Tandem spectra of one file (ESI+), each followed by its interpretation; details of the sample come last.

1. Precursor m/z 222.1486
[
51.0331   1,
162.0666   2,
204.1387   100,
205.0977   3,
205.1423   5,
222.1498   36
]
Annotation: The ion is C13H20NO2+. Confidence 0.98. RT 332 s.

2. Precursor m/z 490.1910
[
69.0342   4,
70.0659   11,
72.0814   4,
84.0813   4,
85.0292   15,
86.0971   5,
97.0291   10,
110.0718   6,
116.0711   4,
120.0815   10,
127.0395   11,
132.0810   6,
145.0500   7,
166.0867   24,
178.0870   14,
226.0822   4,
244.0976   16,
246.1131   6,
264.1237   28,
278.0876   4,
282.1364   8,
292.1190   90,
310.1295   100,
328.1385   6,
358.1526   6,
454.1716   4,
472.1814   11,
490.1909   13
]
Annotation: Ion C21H32NO12+, likely [M+H]+ of C21H31NO12; structure open. Confidence 0.97. RT 333 s.
Structure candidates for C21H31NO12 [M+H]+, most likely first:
  0.19 O=C(O)C(Cc1ccccc1)NCC1(O)OCC(O)C(OC2OC(CO)C(O)C(O)C2O)C1O
  0.05 O=C(O)C(Cc1ccccc1)NCC1(O)OC(CO)C(OC2OC(CO)C(O)C(O)C2O)C1O (in silico)
  0.76 something else

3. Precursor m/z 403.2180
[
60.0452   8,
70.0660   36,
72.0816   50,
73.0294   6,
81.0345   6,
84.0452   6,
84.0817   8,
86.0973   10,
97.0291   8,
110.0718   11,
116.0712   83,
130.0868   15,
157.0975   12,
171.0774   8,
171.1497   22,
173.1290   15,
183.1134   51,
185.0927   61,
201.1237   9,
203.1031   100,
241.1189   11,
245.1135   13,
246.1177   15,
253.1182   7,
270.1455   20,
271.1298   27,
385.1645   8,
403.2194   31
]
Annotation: Ion C17H31N4O7+, likely [M+H]+ of C17H30N4O7; structure open. Likely class: Polypeptides. Confidence 1.00. RT 332 s.

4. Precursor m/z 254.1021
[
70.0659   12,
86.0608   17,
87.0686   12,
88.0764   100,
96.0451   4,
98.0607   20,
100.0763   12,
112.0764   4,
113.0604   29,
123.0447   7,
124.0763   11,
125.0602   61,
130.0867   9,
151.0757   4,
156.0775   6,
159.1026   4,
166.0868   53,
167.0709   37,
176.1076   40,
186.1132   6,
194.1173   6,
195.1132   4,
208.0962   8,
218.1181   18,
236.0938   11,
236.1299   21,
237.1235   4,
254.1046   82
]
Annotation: The ion is C12H16NO5+. Confidence 1.00. RT 332 s.

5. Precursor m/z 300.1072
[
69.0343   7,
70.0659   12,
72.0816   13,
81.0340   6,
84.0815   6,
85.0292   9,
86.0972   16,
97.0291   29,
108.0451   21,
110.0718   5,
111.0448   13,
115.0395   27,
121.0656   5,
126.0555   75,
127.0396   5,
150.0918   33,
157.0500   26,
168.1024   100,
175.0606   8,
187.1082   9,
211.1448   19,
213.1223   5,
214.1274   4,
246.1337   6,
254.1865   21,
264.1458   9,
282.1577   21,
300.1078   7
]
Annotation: Ion C13H18NO7+, likely [M+H]+ of C13H17NO7; structure open. Confidence 0.82. RT 331 s.

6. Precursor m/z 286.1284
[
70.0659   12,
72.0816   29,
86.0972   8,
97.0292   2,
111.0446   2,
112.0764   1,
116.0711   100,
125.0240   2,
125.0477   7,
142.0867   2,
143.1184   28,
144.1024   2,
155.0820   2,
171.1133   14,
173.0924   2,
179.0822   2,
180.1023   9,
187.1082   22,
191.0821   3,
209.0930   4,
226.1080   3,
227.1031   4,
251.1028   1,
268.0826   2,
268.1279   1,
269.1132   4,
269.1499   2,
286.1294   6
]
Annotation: The ion is C13H20NO6+. Another ion of the same compound would help confirm this. Confidence 0.96. RT 333 s.

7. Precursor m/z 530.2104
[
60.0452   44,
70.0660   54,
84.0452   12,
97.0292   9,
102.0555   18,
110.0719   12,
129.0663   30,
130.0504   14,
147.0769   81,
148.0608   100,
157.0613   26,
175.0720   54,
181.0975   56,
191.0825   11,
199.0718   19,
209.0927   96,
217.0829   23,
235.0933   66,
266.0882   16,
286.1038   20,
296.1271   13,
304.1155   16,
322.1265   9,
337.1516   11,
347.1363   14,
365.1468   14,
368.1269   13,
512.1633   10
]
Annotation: Ion C21H32N5O11+, likely [M+H]+ of C21H31N5O11; structure open. Likely class: Polypeptides. Confidence 0.96. RT 332 s.

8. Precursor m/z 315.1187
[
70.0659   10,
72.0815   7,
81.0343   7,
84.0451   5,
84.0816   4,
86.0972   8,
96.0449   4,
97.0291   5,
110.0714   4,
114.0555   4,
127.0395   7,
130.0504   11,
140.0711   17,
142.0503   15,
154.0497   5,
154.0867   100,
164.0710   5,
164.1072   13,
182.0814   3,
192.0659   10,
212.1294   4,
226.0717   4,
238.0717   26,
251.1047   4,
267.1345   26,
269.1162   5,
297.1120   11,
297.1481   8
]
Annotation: Ion C13H19N2O7+, likely [M+H]+ of C13H18N2O7; structure open. Confidence 0.84. RT 333 s.

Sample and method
Source given for the study: cereal vinegar sediment (food)
MS platform: Q Exactive HF-X
Method: positive mode, HSS T3, Q Exactive HF-X
Extract: 80% methanol
Material: cereal vinegar sediment
Project: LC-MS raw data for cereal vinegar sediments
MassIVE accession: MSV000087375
